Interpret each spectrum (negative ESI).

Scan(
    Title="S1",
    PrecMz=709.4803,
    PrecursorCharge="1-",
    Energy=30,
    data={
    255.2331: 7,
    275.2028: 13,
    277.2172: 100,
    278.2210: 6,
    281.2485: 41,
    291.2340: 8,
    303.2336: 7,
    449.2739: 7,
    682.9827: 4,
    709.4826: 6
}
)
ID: C40H70O8P-; most likely C40H71O8P as [M-H]-. No structure assigned. Class: Glycerophospholipids. Elutes at 545 s.
Structure candidates for C40H71O8P [M-H]-, most likely first: CCC=CCC=CCC=CCCCCCCCC(=O)OC(COC(=O)CCCCCCCC=CCCCCCCCC)COP(=O)(O)OC (48%); none of these (52%)
Peaks: 709.4826: C40H70O8P- precursor; 303.2336: C20H31O2-; 281.2485: C18H33O2-; 277.2172: C18H29O2-; 255.2331: C16H31O2-

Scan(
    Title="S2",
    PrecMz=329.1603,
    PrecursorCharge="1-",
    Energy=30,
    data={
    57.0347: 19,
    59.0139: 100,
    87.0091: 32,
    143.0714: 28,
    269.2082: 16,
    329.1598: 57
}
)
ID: The ion is C16H25O7-. Elutes at 545 s.
Peaks: 329.1598: C16H25O7- precursor; 143.0714: C7H11O3-; 87.0091: C3H3O3-; 59.0139: C2H3O2-; 57.0347: C3H5O-

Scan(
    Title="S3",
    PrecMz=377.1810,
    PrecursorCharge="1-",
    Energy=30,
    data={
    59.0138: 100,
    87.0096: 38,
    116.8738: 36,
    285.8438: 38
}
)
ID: The ion is C17H29O9-. Elutes at 546 s.
Peaks: 87.0096: C3H3O3-; 59.0138: C2H3O2-

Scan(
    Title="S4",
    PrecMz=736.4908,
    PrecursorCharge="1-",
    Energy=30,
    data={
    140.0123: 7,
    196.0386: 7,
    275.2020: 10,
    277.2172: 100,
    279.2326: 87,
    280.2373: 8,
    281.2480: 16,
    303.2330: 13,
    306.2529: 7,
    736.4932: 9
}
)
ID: PE 18:2_18:3, C41H72NO8P, [M-H]-; phosphatidylethanolamine by its class-specific fragments. Elutes at 547 s.
Peaks: 736.4932: C41H71NO8P- precursor; 303.2330: C20H31O2-; 281.2480: C18H33O2-; 279.2326: C18H31O2-; 277.2172: C18H29O2-; 275.2020: C18H27O2-; 196.0386: C5H11NO5P-; 140.0123: C2H7NO4P-

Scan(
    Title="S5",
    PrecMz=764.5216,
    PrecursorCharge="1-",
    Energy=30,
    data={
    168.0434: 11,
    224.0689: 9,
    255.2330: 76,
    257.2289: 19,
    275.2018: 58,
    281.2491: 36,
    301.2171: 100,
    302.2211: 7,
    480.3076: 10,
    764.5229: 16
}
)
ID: The ion is C43H75NO8P-. Class: Glycerophospholipids. Elutes at 547 s.
Peaks: 764.5229: C43H75NO8P- precursor; 301.2171: C20H29O2-; 281.2491: C18H33O2-; 275.2018: C18H27O2-; 255.2330: C16H31O2-; 224.0689: C7H15NO5P-; 168.0434: C4H11NO4P-

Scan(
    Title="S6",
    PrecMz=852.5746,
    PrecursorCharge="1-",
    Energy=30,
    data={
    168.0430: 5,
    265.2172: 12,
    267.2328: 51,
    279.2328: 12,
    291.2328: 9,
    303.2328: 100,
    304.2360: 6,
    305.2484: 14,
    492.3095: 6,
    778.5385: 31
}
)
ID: Lipid: PC 17:1_20:4 (C45H80NO8P, [M+CH3COO]-). Elutes at 548 s.
Peaks: 778.5385: C44H77NO8P- (loss of C3H6O2); 492.3095: C24H47NO7P-; 305.2484: C20H33O2-; 303.2328: C20H31O2-; 291.2328: C19H31O2-; 279.2328: C18H31O2-; 267.2328: C17H31O2-; 265.2172: C17H29O2-; 168.0430: C4H11NO4P-

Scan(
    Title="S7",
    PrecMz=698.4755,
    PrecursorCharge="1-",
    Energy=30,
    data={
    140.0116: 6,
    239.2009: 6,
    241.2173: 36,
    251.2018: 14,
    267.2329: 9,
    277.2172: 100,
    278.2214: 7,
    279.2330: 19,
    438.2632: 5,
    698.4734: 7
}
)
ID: Lipid: PE 15:0_18:3 (C38H70NO8P, [M-H]-). Elutes at 550 s.
Peaks: 698.4734: C38H69NO8P- precursor; 438.2632: C20H41NO7P-; 279.2330: C18H31O2-; 277.2172: C18H29O2-; 267.2329: C17H31O2-; 251.2018: C16H27O2-; 241.2173: C15H29O2-; 239.2009: C15H27O2-; 140.0116: C2H7NO4P-

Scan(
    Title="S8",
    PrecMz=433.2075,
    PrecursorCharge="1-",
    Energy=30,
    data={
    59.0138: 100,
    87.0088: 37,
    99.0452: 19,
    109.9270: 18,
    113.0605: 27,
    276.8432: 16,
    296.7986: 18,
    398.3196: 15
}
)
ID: The ion is C20H33O10-. Elutes at 550 s.
Peaks: 113.0605: C6H9O2-; 99.0452: C5H7O2-; 87.0088: C3H3O3-; 59.0138: C2H3O2-

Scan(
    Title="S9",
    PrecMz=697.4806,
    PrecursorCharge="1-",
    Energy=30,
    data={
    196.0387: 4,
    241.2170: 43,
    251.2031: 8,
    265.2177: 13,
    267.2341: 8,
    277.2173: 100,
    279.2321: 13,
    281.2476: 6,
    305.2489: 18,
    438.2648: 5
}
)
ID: C39H70O8P-; most likely C39H71O8P as [M-H]-. No structure assigned. Class: Glycerophospholipids. Elutes at 552 s.
Structure candidates for C39H71O8P [M-H]-, most likely first: CCC=CCC=CCC=CCCCCCCCC(=O)OC(COC(=O)CCCCCCCCCCCCCCCC)COP(=O)(O)OC (16%); CCC=CCC=CCC=CCCCCCCCCCC(=O)OC(COC(=O)CCCCCCCCCCCCCC)COP(=O)(O)OC (9%); CCC=CCC=CCC=CCCCCCCCC(=O)OC(COC(=O)CCCCCCCCCCCCCC)COP(=O)(O)OCCC (in silico) (6%); none of these (69%)
Peaks: 305.2489: C20H33O2-; 281.2476: C18H33O2-; 279.2321: C18H31O2-; 277.2173: C18H29O2-; 265.2177: C17H29O2-; 241.2170: C15H29O2-

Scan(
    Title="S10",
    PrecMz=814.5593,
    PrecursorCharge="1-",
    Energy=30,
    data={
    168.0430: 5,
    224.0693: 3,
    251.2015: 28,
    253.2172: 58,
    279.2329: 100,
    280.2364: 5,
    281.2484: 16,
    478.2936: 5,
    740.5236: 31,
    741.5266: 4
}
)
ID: phosphatidylcholine; PC 16:1_18:2; C42H78NO8P; [M+CH3COO]-. Double-bond positions are not determined. Elutes at 553 s.
Peaks: 740.5236: C41H75NO8P- (loss of C3H6O2); 478.2936: C23H45NO7P-; 281.2484: C18H33O2-; 279.2329: C18H31O2-; 253.2172: C16H29O2-; 251.2015: C16H27O2-; 168.0430: C4H11NO4P-

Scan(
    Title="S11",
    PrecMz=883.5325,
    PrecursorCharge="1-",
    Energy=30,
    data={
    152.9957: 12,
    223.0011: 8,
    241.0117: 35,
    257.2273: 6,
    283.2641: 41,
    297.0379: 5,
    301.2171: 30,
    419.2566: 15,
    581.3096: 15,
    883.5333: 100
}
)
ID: Fragments are those of a phosphatidylinositol. Mass fits PI 18:0_20:5, C47H81O13P, as [M-H]-. Chain lengths come from the fragments; sn-positions and double-bond positions are open. Elutes at 554 s.
Peaks: 883.5333: C47H80O13P- precursor; 581.3096: C27H50O11P-; 419.2566: C21H40O6P-; 301.2171: C20H29O2-; 297.0379: C9H14O9P-; 283.2641: C18H35O2-; 257.2273: C19H29-; 241.0117: C6H10O8P-; 223.0011: C6H8O7P-; 152.9957: C3H6O5P-

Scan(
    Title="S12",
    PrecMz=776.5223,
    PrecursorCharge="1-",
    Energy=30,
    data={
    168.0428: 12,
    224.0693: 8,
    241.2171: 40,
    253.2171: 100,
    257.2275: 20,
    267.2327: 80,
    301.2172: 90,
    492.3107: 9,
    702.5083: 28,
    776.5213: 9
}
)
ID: C44H75NO8P-; most likely C44H76NO8P as [M-H]-. No structure assigned. Class: Glycerophospholipids. Elutes at 554 s.
Peaks: 776.5213: C44H75NO8P- precursor; 492.3107: C24H47NO7P-; 301.2172: C20H29O2-; 267.2327: C17H31O2-; 257.2275: C19H29-; 253.2171: C16H29O2-; 241.2171: C15H29O2-; 224.0693: C7H15NO5P-; 168.0428: C4H11NO4P-

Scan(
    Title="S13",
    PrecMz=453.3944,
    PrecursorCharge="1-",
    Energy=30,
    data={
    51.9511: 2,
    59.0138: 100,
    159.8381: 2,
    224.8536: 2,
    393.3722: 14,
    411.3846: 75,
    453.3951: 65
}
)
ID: The ion is C28H53O4-. Class: Fatty Acyls. Elutes at 557 s.
Peaks: 453.3951: C28H53O4- precursor; 411.3846: C26H51O3- (loss of C2H2O); 59.0138: C2H3O2-

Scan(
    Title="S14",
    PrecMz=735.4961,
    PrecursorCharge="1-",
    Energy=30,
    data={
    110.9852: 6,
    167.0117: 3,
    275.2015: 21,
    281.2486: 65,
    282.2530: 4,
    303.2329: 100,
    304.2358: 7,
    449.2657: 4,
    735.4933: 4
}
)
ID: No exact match. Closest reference: *OCC(COP(=O)(O)OC)O* with * = 2 chains, 36:4 in total ([M-H]- 709.4814), shifted by +26.0157 (+C2H2). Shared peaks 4, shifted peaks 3. Ion C42H72O8P-, neutral C42H73O8P. Reads as C2H2 more (two carbons and a double bond). Treat the relationship as a lead only. Elutes at 559 s.
Peaks: 735.4933: C42H72O8P- precursor; 303.2329: C20H31O2-; 281.2486: C18H33O2-; 167.0117: C4H8O5P-; 110.9852: CH4O4P-

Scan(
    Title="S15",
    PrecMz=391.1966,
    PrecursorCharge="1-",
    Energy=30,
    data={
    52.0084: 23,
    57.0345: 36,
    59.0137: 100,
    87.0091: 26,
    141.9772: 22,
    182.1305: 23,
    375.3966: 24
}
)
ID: The ion is C18H31O9-. Elutes at 560 s.
Peaks: 87.0091: C3H3O3-; 59.0137: C2H3O2-; 57.0345: C3H5O-

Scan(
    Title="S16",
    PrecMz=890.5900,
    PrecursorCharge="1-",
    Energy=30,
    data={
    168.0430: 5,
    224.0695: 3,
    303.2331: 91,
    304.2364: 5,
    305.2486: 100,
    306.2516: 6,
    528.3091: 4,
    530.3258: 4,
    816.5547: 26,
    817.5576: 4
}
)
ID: PC 20:3_20:4, C48H82NO8P, [M+CH3COO]-; phosphatidylcholine by its class-specific fragments. Elutes at 560 s.
Peaks: 816.5547: C47H79NO8P- (loss of C3H6O2); 530.3258: C27H49NO7P-; 528.3091: C27H47NO7P-; 305.2486: C20H33O2-; 303.2331: C20H31O2-; 168.0430: C4H11NO4P-

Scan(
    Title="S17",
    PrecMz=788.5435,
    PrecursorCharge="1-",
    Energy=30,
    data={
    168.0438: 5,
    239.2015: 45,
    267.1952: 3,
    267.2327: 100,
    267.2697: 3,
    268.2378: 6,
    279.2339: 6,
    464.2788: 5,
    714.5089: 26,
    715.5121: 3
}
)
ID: [M+CH3COO]- of PC 15:1_17:1, C40H76NO8P (rule-based lipid annotation). Elutes at 560 s.
Peaks: 714.5089: C39H73NO8P- (loss of C3H6O2); 464.2788: C22H43NO7P-; 267.2327: C17H31O2-; 239.2015: C15H27O2-; 168.0438: C4H11NO4P-

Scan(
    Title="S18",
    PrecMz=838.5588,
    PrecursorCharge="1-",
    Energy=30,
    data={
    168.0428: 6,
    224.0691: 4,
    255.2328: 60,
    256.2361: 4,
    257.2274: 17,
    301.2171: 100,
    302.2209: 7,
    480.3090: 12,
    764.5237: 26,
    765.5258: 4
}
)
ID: PC 16:0_20:5, C44H78NO8P, [M+CH3COO]-; phosphatidylcholine by its class-specific fragments. Elutes at 563 s.
Peaks: 764.5237: C43H75NO8P- (loss of C3H6O2); 480.3090: C23H47NO7P-; 301.2171: C20H29O2-; 257.2274: C19H29-; 255.2328: C16H31O2-; 224.0691: C7H15NO5P-; 168.0428: C4H11NO4P-

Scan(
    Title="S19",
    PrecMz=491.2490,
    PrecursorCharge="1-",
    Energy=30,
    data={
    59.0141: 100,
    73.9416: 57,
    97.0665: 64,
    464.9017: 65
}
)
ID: The ion is C23H39O11-. Another ion of the same compound would help confirm this. Elutes at 566 s.
Peaks: 97.0665: C6H9O-; 59.0141: C2H3O2-

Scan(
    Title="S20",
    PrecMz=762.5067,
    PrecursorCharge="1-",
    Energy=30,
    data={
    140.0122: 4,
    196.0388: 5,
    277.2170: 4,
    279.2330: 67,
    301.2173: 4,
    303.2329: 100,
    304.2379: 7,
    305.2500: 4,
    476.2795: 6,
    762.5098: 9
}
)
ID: [M-H]- of PE 18:2_20:4, C43H74NO8P (rule-based lipid annotation). Elutes at 568 s.
Peaks: 762.5098: C43H73NO8P- precursor; 476.2795: C23H43NO7P-; 303.2329: C20H31O2-; 301.2173: C20H29O2-; 279.2330: C18H31O2-; 196.0388: C5H11NO5P-

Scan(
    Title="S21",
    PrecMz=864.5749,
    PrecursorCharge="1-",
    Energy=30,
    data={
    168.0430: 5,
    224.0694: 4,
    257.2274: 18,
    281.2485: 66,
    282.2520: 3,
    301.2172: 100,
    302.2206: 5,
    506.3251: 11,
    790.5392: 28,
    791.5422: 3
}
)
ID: PC 18:1_20:5, C46H80NO8P, [M+CH3COO]-; phosphatidylcholine by its class-specific fragments. Elutes at 569 s.
Peaks: 790.5392: C45H77NO8P- (loss of C3H6O2); 506.3251: C25H49NO7P-; 301.2172: C20H29O2-; 281.2485: C18H33O2-; 257.2274: C19H29-; 224.0694: C7H15NO5P-; 168.0430: C4H11NO4P-

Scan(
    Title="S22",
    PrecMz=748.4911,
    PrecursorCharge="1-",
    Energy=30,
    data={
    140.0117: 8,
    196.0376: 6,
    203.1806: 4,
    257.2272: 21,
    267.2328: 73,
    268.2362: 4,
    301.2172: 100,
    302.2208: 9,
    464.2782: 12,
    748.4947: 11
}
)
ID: Lipid: PE 17:1_20:5 (C42H72NO8P, [M-H]-). Elutes at 570 s.
Peaks: 748.4947: C42H71NO8P- precursor; 464.2782: C22H43NO7P-; 301.2172: C20H29O2-; 267.2328: C17H31O2-; 257.2272: C19H29-; 203.1806: C15H23-; 196.0376: C5H11NO5P-; 140.0117: C2H7NO4P-

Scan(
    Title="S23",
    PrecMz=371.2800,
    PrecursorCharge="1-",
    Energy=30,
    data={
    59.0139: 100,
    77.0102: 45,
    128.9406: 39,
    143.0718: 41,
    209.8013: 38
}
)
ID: The ion is C21H39O5-. Elutes at 571 s.
Peaks: 143.0718: C7H11O3-; 59.0139: C2H3O2-

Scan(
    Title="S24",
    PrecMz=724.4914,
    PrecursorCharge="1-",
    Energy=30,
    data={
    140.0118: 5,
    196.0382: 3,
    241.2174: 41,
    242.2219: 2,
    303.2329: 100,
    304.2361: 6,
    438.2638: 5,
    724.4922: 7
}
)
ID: [M-H]- of PE 15:0_20:4, C40H72NO8P (rule-based lipid annotation). Elutes at 571 s.
Peaks: 724.4922: C40H71NO8P- precursor; 438.2638: C20H41NO7P-; 303.2329: C20H31O2-; 241.2174: C15H29O2-; 140.0118: C2H7NO4P-

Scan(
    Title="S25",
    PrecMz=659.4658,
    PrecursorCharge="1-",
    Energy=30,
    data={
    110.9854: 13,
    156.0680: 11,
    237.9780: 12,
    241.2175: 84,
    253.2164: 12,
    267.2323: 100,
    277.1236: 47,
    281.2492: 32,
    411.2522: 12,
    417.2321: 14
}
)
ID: C36H68O8P-; most likely C36H69O8P as [M-H]-. No structure assigned. Class: Glycerophospholipids. Elutes at 572 s.
Structure candidates for C36H69O8P [M-H]-, most likely first: CCCCCCCC=CCCCCCCCC(=O)OC(COC(=O)CCCCCCCCCCCCCC)COP(=O)(O)OC (22%); CCCCCCCC=CCCCCCCCC(=O)OC(COC(=O)CCCCCCCCCCCCC)COP(=O)(O)OCC (5%); none of these (73%)
Peaks: 411.2522: C19H40O7P-; 281.2492: C18H33O2-; 277.1236: C19H17O2-; 267.2323: C17H31O2-; 253.2164: C16H29O2-; 241.2175: C15H29O2-; 110.9854: CH4O4P-

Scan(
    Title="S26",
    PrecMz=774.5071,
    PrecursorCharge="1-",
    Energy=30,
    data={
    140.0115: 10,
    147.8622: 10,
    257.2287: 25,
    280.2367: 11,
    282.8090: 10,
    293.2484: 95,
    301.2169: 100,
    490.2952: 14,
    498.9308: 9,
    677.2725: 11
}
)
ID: phosphatidylethanolamine; PE 19:2_20:5; C44H74NO8P; [M-H]-. Chain lengths come from the fragments; sn-positions and double-bond positions are open. Elutes at 572 s.
Peaks: 490.2952: C24H45NO7P-; 301.2169: C20H29O2-; 293.2484: C19H33O2-; 140.0115: C2H7NO4P-

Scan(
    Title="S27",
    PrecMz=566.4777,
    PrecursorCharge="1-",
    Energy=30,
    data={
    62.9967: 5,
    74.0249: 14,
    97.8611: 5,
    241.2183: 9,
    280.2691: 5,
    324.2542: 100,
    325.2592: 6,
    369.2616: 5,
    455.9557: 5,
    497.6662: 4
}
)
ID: C34H64NO5-; most likely C34H65NO5 as [M-H]-. No structure assigned. Class: Carboxylic acids and derivatives. Elutes at 572 s.
Structure candidates for C34H65NO5 [M-H]-, most likely first: CC(C)CCCCCCCCCCCC(=O)OC(CCCCCCCCCCCC(C)C)CC(=O)NCC(=O)O (46%); NAGly 15:0/17:0, CCCCCCCCCCCCCCC(=O)OC(CCCCCCCC)CCCCCCCC(=O)NCC(=O)O (8%); none of these (46%)
Peaks: 324.2542: C19H34NO3-; 74.0249: C2H4NO2-

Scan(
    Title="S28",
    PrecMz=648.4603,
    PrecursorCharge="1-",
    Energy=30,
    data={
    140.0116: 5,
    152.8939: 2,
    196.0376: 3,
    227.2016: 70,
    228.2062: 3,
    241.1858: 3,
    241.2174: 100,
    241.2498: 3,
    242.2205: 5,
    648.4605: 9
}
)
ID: Lipid: PE 14:0_15:0 (C34H68NO8P, [M-H]-). Elutes at 573 s.
Peaks: 648.4605: C34H67NO8P- precursor; 241.2174: C15H29O2-; 227.2016: C14H27O2-; 140.0116: C2H7NO4P-

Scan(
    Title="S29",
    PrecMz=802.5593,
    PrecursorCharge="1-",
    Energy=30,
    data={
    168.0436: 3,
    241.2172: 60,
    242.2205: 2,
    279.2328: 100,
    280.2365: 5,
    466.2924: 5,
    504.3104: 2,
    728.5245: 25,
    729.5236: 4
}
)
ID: PC 15:0_18:2, C41H78NO8P, [M+CH3COO]-; phosphatidylcholine by its class-specific fragments. Chain lengths come from the fragments; sn-positions and double-bond positions are open. Elutes at 577 s.
Peaks: 728.5245: C40H75NO8P- (loss of C3H6O2); 466.2924: C22H45NO7P-; 279.2328: C18H31O2-; 241.2172: C15H29O2-

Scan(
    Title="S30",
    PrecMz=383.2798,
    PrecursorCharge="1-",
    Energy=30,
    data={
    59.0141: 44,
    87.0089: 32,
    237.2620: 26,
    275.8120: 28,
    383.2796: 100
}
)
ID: The ion is C22H39O5-. Elutes at 578 s.
Peaks: 383.2796: C22H39O5- precursor; 87.0089: C3H3O3-; 59.0141: C2H3O2-

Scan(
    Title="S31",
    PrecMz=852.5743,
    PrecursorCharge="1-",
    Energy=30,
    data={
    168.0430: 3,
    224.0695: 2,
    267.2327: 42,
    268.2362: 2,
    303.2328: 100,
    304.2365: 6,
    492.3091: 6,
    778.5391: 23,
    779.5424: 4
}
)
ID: PC 17:1_20:4, C45H80NO8P, [M+CH3COO]-; phosphatidylcholine by its class-specific fragments. Double-bond positions are not determined. Elutes at 582 s.
Peaks: 778.5391: C44H77NO8P- (loss of C3H6O2); 492.3091: C24H47NO7P-; 303.2328: C20H31O2-; 267.2327: C17H31O2-

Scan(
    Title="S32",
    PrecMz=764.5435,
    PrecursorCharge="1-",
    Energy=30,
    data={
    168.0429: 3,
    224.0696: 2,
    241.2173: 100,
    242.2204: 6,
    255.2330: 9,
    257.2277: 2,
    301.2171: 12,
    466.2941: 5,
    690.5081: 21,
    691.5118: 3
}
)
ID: phosphatidylcholine; PC 15:0_15:0; C38H76NO8P; [M+CH3COO]-. Elutes at 585 s.
Peaks: 690.5081: C37H73NO8P- (loss of C3H6O2); 466.2941: C22H45NO7P-; 301.2171: C20H29O2-; 255.2330: C16H31O2-; 241.2173: C15H29O2-

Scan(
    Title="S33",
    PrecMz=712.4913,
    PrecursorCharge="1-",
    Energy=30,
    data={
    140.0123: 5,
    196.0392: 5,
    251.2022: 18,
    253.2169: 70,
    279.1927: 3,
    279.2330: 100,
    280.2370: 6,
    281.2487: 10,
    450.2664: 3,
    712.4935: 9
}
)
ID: PE 16:1_18:2, C39H72NO8P, [M-H]-; phosphatidylethanolamine by its class-specific fragments. Elutes at 586 s.
Peaks: 712.4935: C39H71NO8P- precursor; 281.2487: C18H33O2-; 279.2330: C18H31O2-; 253.2169: C16H29O2-; 251.2022: C16H27O2-; 140.0123: C2H7NO4P-

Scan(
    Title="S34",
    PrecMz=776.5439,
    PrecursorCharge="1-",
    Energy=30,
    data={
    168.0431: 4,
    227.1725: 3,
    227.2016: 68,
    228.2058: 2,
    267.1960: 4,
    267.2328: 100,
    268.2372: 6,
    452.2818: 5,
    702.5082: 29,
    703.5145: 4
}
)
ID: [M+CH3COO]- of PC 14:0_17:1, C39H76NO8P (rule-based lipid annotation). Double-bond positions are not determined. Elutes at 587 s.
Peaks: 702.5082: C38H73NO8P- (loss of C3H6O2); 267.2328: C17H31O2-; 227.2016: C14H27O2-

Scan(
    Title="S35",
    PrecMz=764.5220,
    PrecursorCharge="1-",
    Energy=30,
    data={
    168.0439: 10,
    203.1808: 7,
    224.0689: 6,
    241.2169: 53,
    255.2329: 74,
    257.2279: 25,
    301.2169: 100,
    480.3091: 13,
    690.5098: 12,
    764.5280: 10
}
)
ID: The ion is C43H75NO8P-. Class: Glycerophospholipids. Elutes at 588 s.
Peaks: 764.5280: C43H75NO8P- precursor; 480.3091: C23H47NO7P-; 301.2169: C20H29O2-; 257.2279: C19H29-; 255.2329: C16H31O2-; 241.2169: C15H29O2-; 224.0689: C7H15NO5P-; 203.1808: C15H23-; 168.0439: C4H11NO4P-

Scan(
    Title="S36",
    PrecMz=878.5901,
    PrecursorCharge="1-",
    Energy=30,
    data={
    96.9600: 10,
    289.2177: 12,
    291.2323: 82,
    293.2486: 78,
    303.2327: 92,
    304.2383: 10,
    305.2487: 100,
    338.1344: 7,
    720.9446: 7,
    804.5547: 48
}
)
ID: phosphatidylcholine; PC 39:6; C47H82NO8P; [M+CH3COO]-. Only the total of carbons and double bonds is known. Elutes at 588 s.
Peaks: 804.5547: C46H79NO8P- (loss of C3H6O2); 305.2487: C20H33O2-; 303.2327: C20H31O2-; 293.2486: C19H33O2-; 291.2323: C19H31O2-; 289.2177: C19H29O2-

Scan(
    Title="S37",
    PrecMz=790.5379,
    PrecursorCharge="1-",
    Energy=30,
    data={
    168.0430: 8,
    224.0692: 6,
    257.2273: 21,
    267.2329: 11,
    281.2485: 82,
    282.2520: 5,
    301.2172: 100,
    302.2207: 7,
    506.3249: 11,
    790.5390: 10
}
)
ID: The ion is C45H77NO8P-. Class: Glycerophospholipids. Elutes at 591 s.
Peaks: 790.5390: C45H77NO8P- precursor; 506.3249: C25H49NO7P-; 301.2172: C20H29O2-; 281.2485: C18H33O2-; 267.2329: C17H31O2-; 257.2273: C19H29-; 224.0692: C7H15NO5P-; 168.0430: C4H11NO4P-

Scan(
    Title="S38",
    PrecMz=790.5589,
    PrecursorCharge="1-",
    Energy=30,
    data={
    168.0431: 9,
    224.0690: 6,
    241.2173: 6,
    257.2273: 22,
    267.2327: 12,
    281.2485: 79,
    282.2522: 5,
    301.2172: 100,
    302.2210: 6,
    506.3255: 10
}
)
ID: The ion is C42H81NO10P-. Class: Glycerophospholipids. Elutes at 593 s.
Peaks: 506.3255: C25H49NO7P-; 301.2172: C20H29O2-; 281.2485: C18H33O2-; 267.2327: C17H31O2-; 257.2273: C19H29-; 241.2173: C15H29O2-; 224.0690: C7H15NO5P-; 168.0431: C4H11NO4P-

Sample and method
Organism or sample type: Caenorhabditis elegans
Instrument: Thermo Orbitrap ID-X Tribrid
Material: whole worms (day 1 adults)
Genotype: wild type
Medium: NGM plates with OP50, 51 mM NaCl
Method: negative mode lipidomics, C18
Time: day 1 adult
Sample metadata: sample source: C.Elegans tissue
Project: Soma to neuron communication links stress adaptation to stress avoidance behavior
